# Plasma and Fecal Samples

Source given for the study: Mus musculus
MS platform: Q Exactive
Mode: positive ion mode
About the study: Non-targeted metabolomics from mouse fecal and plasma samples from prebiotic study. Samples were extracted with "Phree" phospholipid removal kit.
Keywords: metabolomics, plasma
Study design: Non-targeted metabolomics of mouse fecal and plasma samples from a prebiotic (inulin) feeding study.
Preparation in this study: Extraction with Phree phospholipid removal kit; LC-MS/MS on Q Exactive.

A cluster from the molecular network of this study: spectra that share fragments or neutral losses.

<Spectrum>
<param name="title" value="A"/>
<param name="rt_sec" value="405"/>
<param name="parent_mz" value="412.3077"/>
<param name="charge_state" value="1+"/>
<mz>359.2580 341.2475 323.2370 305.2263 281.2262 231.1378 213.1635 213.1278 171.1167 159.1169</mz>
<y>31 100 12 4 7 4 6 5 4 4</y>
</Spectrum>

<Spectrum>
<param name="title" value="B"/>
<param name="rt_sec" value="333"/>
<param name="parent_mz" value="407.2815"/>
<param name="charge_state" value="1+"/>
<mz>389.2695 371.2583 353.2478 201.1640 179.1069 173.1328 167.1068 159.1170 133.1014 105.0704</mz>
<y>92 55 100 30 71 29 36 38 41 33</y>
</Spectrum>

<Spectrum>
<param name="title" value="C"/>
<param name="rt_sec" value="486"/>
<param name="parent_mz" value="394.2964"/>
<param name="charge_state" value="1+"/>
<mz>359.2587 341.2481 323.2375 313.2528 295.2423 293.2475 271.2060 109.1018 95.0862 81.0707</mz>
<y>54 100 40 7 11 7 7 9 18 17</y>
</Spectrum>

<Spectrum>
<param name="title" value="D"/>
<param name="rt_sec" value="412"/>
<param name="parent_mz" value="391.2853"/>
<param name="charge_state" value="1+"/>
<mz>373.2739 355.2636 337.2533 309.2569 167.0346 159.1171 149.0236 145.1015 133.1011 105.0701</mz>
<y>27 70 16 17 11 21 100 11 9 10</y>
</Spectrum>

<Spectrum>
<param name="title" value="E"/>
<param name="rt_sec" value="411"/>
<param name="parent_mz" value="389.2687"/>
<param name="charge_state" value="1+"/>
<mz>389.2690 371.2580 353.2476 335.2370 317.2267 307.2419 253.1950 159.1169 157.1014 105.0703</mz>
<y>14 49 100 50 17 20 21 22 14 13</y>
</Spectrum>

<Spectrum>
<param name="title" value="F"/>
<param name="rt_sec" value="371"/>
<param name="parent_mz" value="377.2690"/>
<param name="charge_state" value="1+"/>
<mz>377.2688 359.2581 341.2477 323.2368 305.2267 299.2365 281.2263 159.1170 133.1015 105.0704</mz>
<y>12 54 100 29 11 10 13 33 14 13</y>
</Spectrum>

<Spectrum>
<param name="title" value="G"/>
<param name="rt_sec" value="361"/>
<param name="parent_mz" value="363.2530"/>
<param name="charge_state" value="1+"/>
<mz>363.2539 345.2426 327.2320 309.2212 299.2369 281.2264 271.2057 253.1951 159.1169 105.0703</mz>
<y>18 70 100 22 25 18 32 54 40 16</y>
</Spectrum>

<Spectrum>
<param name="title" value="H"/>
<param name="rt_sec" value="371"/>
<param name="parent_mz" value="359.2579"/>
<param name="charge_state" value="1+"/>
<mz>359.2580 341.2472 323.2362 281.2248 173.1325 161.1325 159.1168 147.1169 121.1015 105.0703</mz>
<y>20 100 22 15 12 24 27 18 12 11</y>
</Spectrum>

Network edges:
G to F: +14.0160, +CH2
F to A: +35.0388, +H5NO
F to E: +11.9998, +C
H to F: +18.0110, +H2O
F to C: +17.0274, +H3N
F to B: +30.0125, +CH2O
F to D: +14.0163, +CH2

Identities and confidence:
F: Losses: H2O (water) to 359.2581, H4O2 (two waters) to 341.2477. C23H38O5, [M+H-H2O]+: C12C(O)CC3CC(O)CCC3(C)C1CC(O)C1(C)C(C(C)CC(=O)O)CCC21 or an isomer (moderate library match).
G: Fragment formulas: 345.2426 C22H33O3+, 327.2320 C22H31O2+, 159.1169 C12H15+. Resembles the [M+H-H2O]+ spectrum of aphidicolin (CC1(CO)C(O)CCC2(C)C1CCC1CC3CC12CCC3(O)CO, m/z 321.2424); the precursor differs by +C2H2O. (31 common, 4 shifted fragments) Ion formula C22H35O4+. The scaffold is a hypothesis.
A: Peaks explained: 359.2580 C23H35O3+, 341.2475 C23H33O2+. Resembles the [M+NH4]+ spectrum of trihydroxycholestanoic acid (CC(CCCC(C)C1CCC2C3C(O)CC4CC(O)CCC4(C)C3CC(O)C12C)C(=O)O, m/z 468.3684); the precursor differs by -C4H8. (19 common, 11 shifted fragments) So [M+NH4]+ of C23H38O5. The formula is firmer than the structure.
E: Peaks explained: 353.2476 C24H33O2+, 335.2370 C24H31O+. Composition C24H37O4+; not identified further. Likely class: Steroids and steroid derivatives.
H: Assigned ions: 341.2472 C23H33O2+, 323.2362 C23H31O+, 161.1325 C12H17+, 159.1168 C12H15+. Level 3: related to the [M+H-2H2O]+ ion of Muricholic acid, CC(CCC(=O)O)C1CCC2C3C(O)C(O)C4CC(O)CCC4(C)C3CCC12C, with -CH2 (-14.0157 Da). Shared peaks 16, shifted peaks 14. Ion formula C23H35O3+. The formula is firmer than the structure. May be an in-source fragment of F.
C: Main product ions: 359.2587 C23H35O3+, 341.2481 C23H33O2+. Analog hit: ChenoDeoxyCholic acid | CC(CCC(=O)O)C1CCC2C3C(O)CC4CC(O)CCC4(C)C3CCC12C | [M+NH4]+ | delta -16.0313 | -CH4. (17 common, 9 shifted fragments) So [M+NH4]+ of C23H36O4. The scaffold is a hypothesis.
B: C24H39O5+; most likely C24H38O5 as [M+H]+. No structure assigned. Likely class: Steroids and steroid derivatives.
D: Composition C24H39O4+; not identified further. Likely class: Steroids and steroid derivatives.
